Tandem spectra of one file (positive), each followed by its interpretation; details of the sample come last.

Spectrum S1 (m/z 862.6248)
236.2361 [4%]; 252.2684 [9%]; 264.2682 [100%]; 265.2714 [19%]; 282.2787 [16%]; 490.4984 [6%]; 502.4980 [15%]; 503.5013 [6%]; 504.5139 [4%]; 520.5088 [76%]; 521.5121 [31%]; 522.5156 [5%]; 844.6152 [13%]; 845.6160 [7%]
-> C46H87NO13, seen as [M+H]+: Hex2Cer 18:1;O2/16:0. It comes off at 607 s.
Peaks:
- 252.2684: C17H34N+
- 264.2682: C18H34N+
- 282.2787: C18H36NO+
- 490.4984: C33H64NO+
- 502.4980: C34H64NO+
- 504.5139: C34H66NO+
- 520.5088: C34H66NO2+
- 844.6152: C46H86NO12+ (H2O lost)

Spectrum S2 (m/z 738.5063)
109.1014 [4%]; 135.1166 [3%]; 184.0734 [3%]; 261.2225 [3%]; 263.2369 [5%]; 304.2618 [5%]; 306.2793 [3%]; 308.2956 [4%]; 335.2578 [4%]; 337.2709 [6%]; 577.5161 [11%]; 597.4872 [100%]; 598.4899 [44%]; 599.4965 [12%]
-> Fragments are those of a phosphatidylethanolamine. Mass fits PE 36:5, C41H72NO8P, as [M+H]+. Only the total of carbons and double bonds is known. It comes off at 608 s.
Peaks:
- 263.2369: C18H31O+
- 304.2618: C20H34NO+
- 577.5161: C37H69O4+
- 597.4872: C39H65O4+

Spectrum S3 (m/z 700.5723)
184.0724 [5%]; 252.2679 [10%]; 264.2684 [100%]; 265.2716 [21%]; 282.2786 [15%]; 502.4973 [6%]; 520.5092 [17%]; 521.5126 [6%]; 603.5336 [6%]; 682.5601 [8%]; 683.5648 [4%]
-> HexCer 18:1;O2/16:0, C40H77NO8, [M+H]+; hexosylceramide by its class-specific fragments. It comes off at 628 s.
Peaks:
- 252.2679: C17H34N+
- 264.2684: C18H34N+
- 282.2786: C18H36NO+
- 502.4973: C34H64NO+
- 520.5092: C34H66NO2+
- 603.5336: C39H71O4+ (CH7NO4 lost)
- 682.5601: C40H76NO7+ (H2O lost)

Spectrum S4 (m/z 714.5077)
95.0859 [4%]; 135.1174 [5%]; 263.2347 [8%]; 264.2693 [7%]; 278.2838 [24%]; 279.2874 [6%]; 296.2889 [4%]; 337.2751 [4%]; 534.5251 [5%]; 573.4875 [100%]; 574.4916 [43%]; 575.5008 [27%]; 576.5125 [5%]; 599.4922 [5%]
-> Lipid: PE 34:3 (C39H72NO8P, [M+H]+). It comes off at 640 s.
Peaks:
- 95.0859: C7H11+
- 135.1174: C10H15+
- 278.2838: C19H36N+
- 534.5251: C35H68NO2+
- 573.4875: C37H65O4+
- 575.5008: C37H67O4+

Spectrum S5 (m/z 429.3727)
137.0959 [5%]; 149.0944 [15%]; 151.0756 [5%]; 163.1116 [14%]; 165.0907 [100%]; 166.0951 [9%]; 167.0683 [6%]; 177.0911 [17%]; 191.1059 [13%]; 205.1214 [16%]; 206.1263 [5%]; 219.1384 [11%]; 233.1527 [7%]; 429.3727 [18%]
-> Best ion formula, uncertain: C29H49O2+. It comes off at 643 s.
Peaks:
- 137.0959: C9H13O+
- 151.0756: C9H11O2+
- 163.1116: C11H15O+
- 165.0907: C10H13O2+
- 177.0911: C11H13O2+
- 191.1059: C12H15O2+
- 205.1214: C13H17O2+
- 219.1384: C14H19O2+
- 233.1527: C15H21O2+
- 429.3727: C29H49O2+ precursor

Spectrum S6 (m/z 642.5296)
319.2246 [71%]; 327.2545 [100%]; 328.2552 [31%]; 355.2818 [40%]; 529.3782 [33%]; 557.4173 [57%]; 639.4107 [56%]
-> Not annotated. It comes off at 646 s.

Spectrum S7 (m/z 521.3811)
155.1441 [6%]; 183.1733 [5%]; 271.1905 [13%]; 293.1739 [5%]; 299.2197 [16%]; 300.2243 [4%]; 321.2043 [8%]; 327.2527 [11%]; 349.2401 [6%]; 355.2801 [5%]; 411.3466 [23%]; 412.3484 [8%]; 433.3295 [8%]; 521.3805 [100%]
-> Ion C29H54NaO6+, likely [M+Na]+ of C29H54O6; structure open. It comes off at 649 s.
Peaks:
- 183.1733: C12H23O+
- 271.1905: C15H27O4+
- 321.2043: C17H30NaO4+
- 327.2527: C19H35O4+
- 355.2801: C19H40NaO4+
- 411.3466: C25H47O4+
- 521.3805: C29H54NaO6+ precursor

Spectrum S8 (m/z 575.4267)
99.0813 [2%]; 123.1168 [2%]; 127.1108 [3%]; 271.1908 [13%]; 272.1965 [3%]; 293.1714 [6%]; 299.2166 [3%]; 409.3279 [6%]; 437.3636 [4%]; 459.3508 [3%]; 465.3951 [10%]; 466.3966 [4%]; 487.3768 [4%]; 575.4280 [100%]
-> Ion C33H60NaO6+, likely [M+Na]+ of C33H60O6; structure open. It comes off at 679 s.
Peaks:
- 123.1168: C9H15+
- 127.1108: C8H15O+
- 271.1908: C15H27O4+
- 293.1714: C15H26NaO4+
- 409.3279: C23H46NaO4+
- 437.3636: C27H49O4+
- 575.4280: C33H60NaO6+ precursor

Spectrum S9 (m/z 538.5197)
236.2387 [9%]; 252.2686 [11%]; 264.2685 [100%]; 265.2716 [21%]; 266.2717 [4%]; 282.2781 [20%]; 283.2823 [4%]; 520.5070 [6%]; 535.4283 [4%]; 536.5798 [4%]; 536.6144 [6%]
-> Level 3: Cer 18:1;O2/16:0 | C34H67NO3 | [M+H]+. Double-bond positions are not determined. It comes off at 684 s.
Peaks:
- 252.2686: C17H34N+
- 264.2685: C18H34N+
- 282.2781: C18H36NO+
- 520.5070: C34H66NO2+ (H2O lost)

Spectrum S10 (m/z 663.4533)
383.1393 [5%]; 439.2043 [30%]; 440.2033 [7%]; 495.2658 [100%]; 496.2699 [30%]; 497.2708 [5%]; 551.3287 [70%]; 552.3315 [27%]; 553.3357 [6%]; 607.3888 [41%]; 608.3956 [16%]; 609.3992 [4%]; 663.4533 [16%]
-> [M+H]+ of Tris(2,4-di-tert-butylphenyl)phosphate (C42H63O4P); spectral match. CC(C)(C)c1ccc(OP(=O)(Oc2ccc(C(C)(C)C)cc2C(C)(C)C)Oc2ccc(C(C)(C)C)cc2C(C)(C)C)c(C(C)(C)C)c1. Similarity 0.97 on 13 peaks. It comes off at 709 s.
Peaks:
- 383.1393: C22H24O4P+
- 439.2043: C26H32O4P+
- 495.2658: C30H40O4P+
- 551.3287: C34H48O4P+
- 607.3888: C38H56O4P+ (C4H8 lost)
- 608.3956: C38H57O4P+•
- 663.4533: C42H64O4P+ precursor

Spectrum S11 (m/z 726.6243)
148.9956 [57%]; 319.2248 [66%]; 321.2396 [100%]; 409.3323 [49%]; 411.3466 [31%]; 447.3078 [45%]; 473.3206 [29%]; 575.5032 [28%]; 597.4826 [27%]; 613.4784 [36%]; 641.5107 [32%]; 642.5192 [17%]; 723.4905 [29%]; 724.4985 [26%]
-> Not annotated. It comes off at 738 s.

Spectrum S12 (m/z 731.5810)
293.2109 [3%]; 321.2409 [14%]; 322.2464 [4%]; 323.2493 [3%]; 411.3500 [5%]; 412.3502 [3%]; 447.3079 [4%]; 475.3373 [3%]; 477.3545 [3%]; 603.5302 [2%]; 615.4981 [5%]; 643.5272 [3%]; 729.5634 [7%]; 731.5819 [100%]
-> No annotation. It comes off at 777 s.

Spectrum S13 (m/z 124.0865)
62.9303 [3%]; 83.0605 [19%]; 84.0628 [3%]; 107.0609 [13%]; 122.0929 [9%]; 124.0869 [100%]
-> The ion is C6H10N3+. It comes off at 790 s.
Peaks:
- 83.0605: C4H7N2+ (C2H3N lost)
- 107.0609: C6H7N2+ (NH3 lost)
- 124.0869: C6H10N3+ precursor

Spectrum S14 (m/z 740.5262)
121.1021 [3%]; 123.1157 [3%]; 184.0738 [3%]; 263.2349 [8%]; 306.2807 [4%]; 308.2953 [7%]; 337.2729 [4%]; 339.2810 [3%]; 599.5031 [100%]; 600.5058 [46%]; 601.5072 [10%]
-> Level 3: PE 36:4 | C41H74NO8P | [M+H]+. Only the total of carbons and double bonds is known. It comes off at 792 s.
Peaks:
- 263.2349: C18H31O+
- 308.2953: C20H38NO+
- 337.2729: C21H37O3+
- 599.5031: C39H67O4+

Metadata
Source given for the study: food metagenome
Instrument: maXis
Preparation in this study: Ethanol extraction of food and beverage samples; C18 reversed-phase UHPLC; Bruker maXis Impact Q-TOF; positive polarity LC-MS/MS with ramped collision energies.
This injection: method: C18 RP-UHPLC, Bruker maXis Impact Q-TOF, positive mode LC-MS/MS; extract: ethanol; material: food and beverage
Data set: Global Foodomics dataset 3500
Tags: food
